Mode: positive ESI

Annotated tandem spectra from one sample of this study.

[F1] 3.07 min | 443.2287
data = {60.0561: 0.138, 72.0811: (0.621, "C4H10N+"), 86.0966: (0.083, "C5H12N+"), 97.0761: (0.130, "C5H9N2+"), 107.0492: (0.080, "C7H7O+"), 114.1027: (0.878, "C5H12N3+"), 131.1292: (0.447, "C5H15N4+"), 225.0913: (0.151, "C15H13O2+"), 267.1013: (0.121, "C17H15O3+ loss of C6H16N4O2"), 443.2291: (1.000, "C23H31N4O5+ precursor")}
Annotation: Ion C23H31N4O5+, likely [M+H]+ of C23H30N4O5; structure open.

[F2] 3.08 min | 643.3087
data = {70.0656: (0.233, "C4H8N+"), 72.0811: (0.339, "C4H10N+"), 86.0966: (1.000, "C5H12N+"), 120.0809: (0.767, "C8H10N+"), 136.0759: (0.450, "C8H10NO+"), 177.1028: (0.249, "C10H13N2O+"), 193.0973: (0.618, "C10H13N2O2+"), 221.0924: (0.317, "C11H13N2O3+"), 278.1133: (0.400, "C13H16N3O4+"), 397.1879: 0.222}
Annotation: Ion C31H43N6O9+, likely [M+H]+ of C31H42N6O9; structure open.

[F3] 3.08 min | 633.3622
data = {70.0655: (1.000, "C4H8N+"), 72.0811: (0.224, "C4H10N+"), 86.0965: (0.181, "C5H12N+"), 120.0809: (0.130, "C8H10N+"), 136.0757: (0.165, "C8H10NO+"), 169.1336: (0.810, "C9H17N2O+"), 197.1285: (0.558, "C10H17N2O2+"), 296.1967: (0.157, "C15H26N3O3+"), 318.1445: (0.113, "C16H20N3O4+"), 413.2751: (0.147, "C20H37N4O5+")}
Annotation: Ion C31H49N6O8+, likely [M+H]+ of C31H48N6O8; structure open. Likely class: Polypeptides.
Structure candidates for C31H48N6O8 [M+H]+, most likely first: CC(C)C(NC(=O)C(NC(=O)C(NC(=O)C1CCCN1C(=O)C(Cc1ccc(O)cc1)NC(=O)CN)C(C)C)C(C)C)C(=O)O (in silico): 22%; something else: 78%

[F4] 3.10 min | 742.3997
data = {70.0655: (1.000, "C4H8N+"), 72.0811: (0.195, "C4H10N+"), 86.0965: (0.187, "C5H12N+"), 169.1337: (0.753, "C9H17N2O+"), 197.1286: (0.707, "C10H17N2O2+"), 217.0829: 0.147, 245.0770: (0.258, "C9H13N2O6+"), 296.1962: (0.226, "C15H26N3O3+"), 342.1296: 0.174, 441.1977: 0.186}
Annotation: Ion C33H56N7O12+, likely [M+H]+ of C33H55N7O12; structure open.

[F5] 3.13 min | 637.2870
data = {140.0706: (0.358, "C7H10NO2+"), 164.0707: (0.595, "C9H10NO2+"), 166.0863: (0.767, "C9H12NO2+"), 307.1648: (0.218, "C16H23N2O4+"), 311.1385: (0.952, "C18H19N2O3+"), 312.1450: (0.222, "C15H22NO6+"), 313.1544: (0.312, "C18H21N2O3+"), 337.1182: (0.281, "C19H17N2O4+"), 339.1336: (0.232, "C19H19N2O4+"), 452.2182: (1.000, "C25H30N3O5+ loss of C8H11NO4")}
Annotation: Ion C33H41N4O9+, likely [M+H]+ of C33H40N4O9; structure open.
Structure candidates for C33H40N4O9 [M+H]+, most likely first: CC1=C(CCC(=O)O)C(=Cc2[nH]c(CC3NC(=O)C(C(O)CO)=C3C)c(C)c2CCC(=O)O)N=C1C=C1NC(=O)C(C)=C1CCO (in silico): 6%; Cc1c(C=O)[nH]c(Cc2[nH]c3c(c2C)C(=O)C(C(=O)O)C3c2[nH]c(CC3NC(=O)C(CO)C3C)c(C)c2CCC(=O)O)c1CCO (in silico): 5%; something else: 89%

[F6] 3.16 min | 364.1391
data = {107.0492: (0.057, "C7H7O+"), 223.0759: (0.065, "C15H11O2+ loss of C3H11NO5"), 241.0859: (0.092, "C15H13O3+ loss of C3H9NO4"), 265.0861: (0.130, "C17H13O3+ loss of CH9NO4"), 269.0810: (0.048, "C16H13O4+ loss of C2H9NO3"), 283.0963: (0.710, "C17H15O4+ loss of CH7NO3"), 284.1000: 0.050, 311.0911: (1.000, "C18H15O5+ loss of 2 H2O + NH3"), 312.0945: 0.102, 329.1018: (0.162, "C18H17O6+ loss of H2O + NH3")}
Annotation: Ion C18H22NO7+, likely [M+NH4]+ of C18H18O7; structure open.

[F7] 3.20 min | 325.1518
data = {81.0701: (0.050, "C6H9+"), 84.0809: (0.104, "C5H10N+"), 86.0964: (0.104, "C5H12N+"), 146.0578: (0.231, "C7H9NNaO+ loss of C10H13NO2"), 164.0707: (0.513, "C9H10NO2+ loss of C8H12NNaO"), 182.0816: (0.266, "C9H12NO3+ loss of C8H10NNa"), 202.0837: (1.000, "C10H13NNaO2+ loss of C7H9NO"), 203.0879: 0.043, 261.0416: 0.188, 325.1551: (0.168, "C17H22N2NaO3+ precursor")}
Annotation: The ion is C17H22N2NaO3+. Another ion of the same compound would help confirm this.

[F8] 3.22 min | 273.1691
data = {67.0547: (0.301, "C5H7+"), 81.0700: (0.361, "C6H9+ loss of C8H16O5"), 93.0699: (0.316, "C7H9+ loss of C7H16O5"), 95.0856: (0.608, "C7H11+ loss of C7H14O5"), 173.1326: (1.000, "C13H17+ loss of CH8O5"), 191.1431: (0.467, "C13H19O+ loss of CH6O4"), 209.1533: (0.618, "C13H21O2+ loss of CH2O2 + H2O"), 219.1379: (0.251, "C14H19O2+ loss of 3 H2O"), 232.9283: 0.312, 255.1591: (0.303, "C14H23O4+ loss of H2O")}
Annotation: Ion C14H25O5+, likely [M+H]+ of C14H24O5; structure open.

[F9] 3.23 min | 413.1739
data = {102.0373: (0.112, "C4H8NS+"), 107.0492: (0.430, "C7H7O+"), 131.0637: (0.110, "C5H11N2S+"), 132.0478: (0.151, "C5H10NOS+"), 136.0757: (0.269, "C8H10NO+"), 149.0745: (0.536, "C5H13N2OS+"), 164.0709: (0.162, "C9H10NO2+"), 206.0814: (1.000, "C11H12NO3+"), 283.1108: (0.872, "C13H19N2O3S+ loss of C6H10O3"), 395.1639: (0.389, "C19H27N2O5S+ loss of H2O")}
Annotation: Ion C19H29N2O6S+, likely [M+H]+ of C19H28N2O6S; structure open.
Structure candidates for C19H28N2O6S [M+H]+, most likely first: CC(C)(CO)C(O)C(=O)NCCC(=O)NCCSC(=O)Cc1ccc(O)cc1 (in silico): 18%; something else: 82%

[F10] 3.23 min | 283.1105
data = {72.0448: (0.134, "C3H6NO+"), 102.0375: (0.137, "C4H8NS+ loss of C9H11NO3"), 107.0492: (0.675, "C7H7O+ loss of C6H12N2O2S"), 131.0638: (0.127, "C5H11N2S+ loss of C8H8O3"), 136.0759: (0.452, "C8H10NO+ loss of C5H9NO2S"), 149.0744: (0.525, "C5H13N2OS+ loss of C8H6O2"), 164.0705: (0.191, "C9H10NO2+ loss of C4H9NOS"), 206.0815: (1.000, "C11H12NO3+ loss of C2H7NS"), 261.0426: 0.148, 283.1099: (0.267, "C13H19N2O3S+ precursor")}
Annotation: Ion C13H19N2O3S+, likely [M+H]+ of C13H18N2O3S; structure open.
Structure candidates for C13H18N2O3S [M+H]+, most likely first: O=C(CCN=C(O)Cc1ccc(O)cc1)NCCS (in silico): 12%; something else: 88%

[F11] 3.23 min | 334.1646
data = {107.0492: (0.344, "C7H7O+"), 133.0649: (0.576, "C9H9O+"), 145.0651: (0.111, "C10H9O+ loss of C8H15NO4"), 164.0710: (0.107, "C9H10NO2+ loss of C9H14O3"), 187.0753: (0.275, "C12H11O2+ loss of C6H13NO3"), 205.0866: (0.135, "C12H13O3+ loss of C6H11NO2"), 209.1045: (0.112, "C11H15NO3+•"), 263.1071: (0.144, "C18H15O2+ loss of H9NO3"), 281.1172: (1.000, "C18H17O3+ loss of 2 H2O + NH3"), 282.1205: 0.098}
Annotation: Ion C18H24NO5+, likely [M+NH4]+ of C18H20O5; structure open.

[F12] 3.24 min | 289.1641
data = {95.0857: (0.351, "C7H11+ loss of C7H14O6"), 121.0649: (0.861, "C8H9O+ loss of C6H16O5"), 139.0757: (0.339, "C8H11O2+ loss of C6H14O4"), 147.1168: (0.519, "C11H15+ loss of C3H10O6"), 193.1223: (0.571, "C12H17O2+ loss of C2H8O4"), 199.1118: (0.324, "C14H15O+ loss of H10O5"), 211.1328: (0.717, "C12H19O3+ loss of C2H6O3"), 217.1225: (1.000, "C14H17O2+ loss of H8O4"), 235.1329: (0.797, "C14H19O3+ loss of 3 H2O"), 253.1430: (0.384, "C14H21O4+ loss of 2 H2O")}
Annotation: Ion C14H25O6+, likely [M+H]+ of C14H24O6; structure open.
Structure candidates for C14H24O6 [M+H]+, most likely first: 3,10-dihydroxy-4,9-dimethyldodec-6-enedioic acid, CC(CC=CCC(C)C(O)CC(=O)O)C(O)CC(=O)O: 30%; something else: 70%

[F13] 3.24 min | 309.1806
data = {55.0548: (0.183, "C4H7+"), 83.0857: (0.412, "C6H11+"), 126.0915: (1.000, "C7H12NO+ loss of C9H13NO3"), 127.0951: 0.032, 138.0915: (0.072, "C8H12NO+ loss of C8H13NO3"), 166.0865: (0.671, "C9H12NO2+ loss of C7H13NO2"), 184.0971: (0.189, "C9H14NO3+ loss of C7H11NO"), 228.0481: 0.029, 291.1701: (0.409, "C16H23N2O3+ loss of H2O"), 309.1767: 0.033}
Annotation: Best ion formula, uncertain: C16H25N2O4+. Another ion of the same compound would help confirm this.

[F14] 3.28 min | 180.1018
data = {56.9653: 0.071, 97.9913: 0.037, 111.9683: 0.045, 116.0018: 0.029, 120.0808: (0.120, "C8H10N+ loss of C2H4O2"), 121.0887: (0.079, "C8H11N+•"), 136.1120: (0.032, "C9H14N+ loss of CO2"), 138.0914: (0.152, "C8H12NO+ loss of C2H2O"), 162.0915: (0.059, "C10H12NO+ loss of H2O"), 180.1020: (1.000, "C10H14NO2+ precursor")}
Annotation: The ion is C10H14NO2+.

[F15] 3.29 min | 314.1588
data = {55.0548: (0.125, "C4H7+"), 70.0654: (0.073, "C4H8N+"), 83.0857: (0.345, "C6H11+"), 86.0965: (0.070, "C5H12N+"), 124.0757: (0.060, "C7H10NO+ loss of C8H14O5"), 126.0914: (1.000, "C7H12NO+ loss of C8H12O5"), 236.1282: (0.185, "C13H18NO3+ loss of C2H6O3"), 278.1388: (0.113, "C15H20NO4+ loss of 2 H2O"), 296.1490: (0.100, "C15H22NO5+ loss of H2O"), 314.1596: (0.101, "C15H24NO6+ precursor")}
Annotation: The ion is C15H24NO6+.

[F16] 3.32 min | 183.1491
data = {57.0704: (0.103, "C4H9+ loss of C6H10N2O"), 72.0811: (1.000, "C4H10N+ loss of C6H9NO"), 100.0757: (0.086, "C5H10NO+ loss of C5H9N"), 113.9637: 0.174, 131.9743: 0.081, 136.0756: 0.029, 141.9586: 0.028, 156.1384: (0.093, "C9H18NO+ loss of HCN"), 159.9693: 0.033, 164.0707: 0.030}
Annotation: Ion C10H19N2O+, likely [M+H]+ of C10H18N2O; structure open.

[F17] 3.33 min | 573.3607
data = {72.0811: (0.182, "C4H10N+"), 86.0966: (1.000, "C5H12N+"), 157.1338: (0.359, "C8H17N2O+"), 173.1282: (0.191, "C8H17N2O2+"), 185.1287: (0.333, "C9H17N2O2+"), 189.1237: (0.163, "C8H17N2O3+"), 201.1233: (0.249, "C9H17N2O3+"), 254.1499: (0.393, "C12H20N3O3+"), 272.1600: (0.183, "C12H22N3O4+"), 367.2364: 0.205}
Annotation: Ion C26H49N6O8+, likely [M+H]+ of C26H48N6O8; structure open. Likely class: Polypeptides.

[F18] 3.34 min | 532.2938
data = {70.0655: (0.213, "C4H8N+"), 86.0966: (0.417, "C5H12N+"), 126.0220: (1.000, "C2H8NO3S+"), 196.0273: (0.169, "C5H10NO5S+"), 208.0640: (0.439, "C7H14NO4S+"), 211.1483: (0.165, "C16H19+"), 335.2369: (0.582, "C24H31O+ loss of C2H15NO7S"), 353.2478: (0.284, "C24H33O2+ loss of C2H13NO6S"), 460.2515: (0.192, "C26H38NO4S+ loss of H8O4"), 478.2626: (0.342, "C26H40NO5S+ loss of 3 H2O")}
Annotation: Ion C26H46NO8S+, likely [M+H]+ of C26H45NO8S; structure open.
Structure candidates for C26H45NO8S [M+H]+, most likely first: CC(CCC(=O)NCCS(=O)(=O)O)C1CCC2(O)C3C(O)CC4CC(O)CC(O)C4(C)C3CCC12C: 4%; CC(CCC(=O)NCCS(=O)(=O)O)C1CCC2C3C(O)C(O)C4CC(O)CCC4(C)C3CC(O)C12C (in silico): 3%; CC(CCC(=O)NCCS(=O)(=O)O)C1C(O)CC2C3C(O)C(O)C4CC(O)CCC4(C)C3CCC21C (in silico): 3%; something else: 90%

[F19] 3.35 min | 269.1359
data = {81.0702: (0.130, "C6H9+ loss of C6H13NaO5"), 121.1013: (0.126, "C9H13+ loss of C3H9NaO5"), 149.0962: (0.139, "C10H13O+ loss of C2H9NaO4"), 189.1286: 0.069, 191.1070: (0.071, "C12H15O2+ loss of H7NaO3"), 191.1429: 0.072, 195.1018: (0.071, "C11H15O3+ loss of CH7NaO2"), 233.1532: 0.131, 251.1644: 0.127, 269.1357: (1.000, "C12H22NaO5+ precursor")}
Annotation: Ion C12H22NaO5+, likely [M+Na]+ of C12H22O5; structure open. Another ion of the same compound would help confirm this.

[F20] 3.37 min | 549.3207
data = {72.0810: (0.189, "C4H10N+"), 86.0966: (0.304, "C5H12N+"), 120.0809: (0.167, "C8H10N+"), 126.0221: (0.463, "C2H8NO3S+"), 208.0637: (0.206, "C7H14NO4S+"), 335.2365: 0.314, 343.1657: 1.000, 353.2482: 0.174, 478.2622: (0.342, "C26H40NO5S+ loss of H9NO3"), 496.2736: (0.346, "C26H42NO6S+ loss of 2 H2O + NH3")}
Annotation: Ion C26H49N2O8S+, likely [M+NH4]+ of C26H45NO8S; structure open.
Structure candidates for C26H45NO8S [M+NH4]+, most likely first: CC(CCC(=O)NCCS(=O)(=O)O)C1CCC2C3C(O)CC4C(O)C(O)CCC4(C)C3CC(O)C12C: 8%; CC(CCC(=O)NCCS(=O)(=O)O)C1CCC2(O)C3C(O)CC4CC(O)CC(O)C4(C)C3CCC12C: 7%; something else: 85%
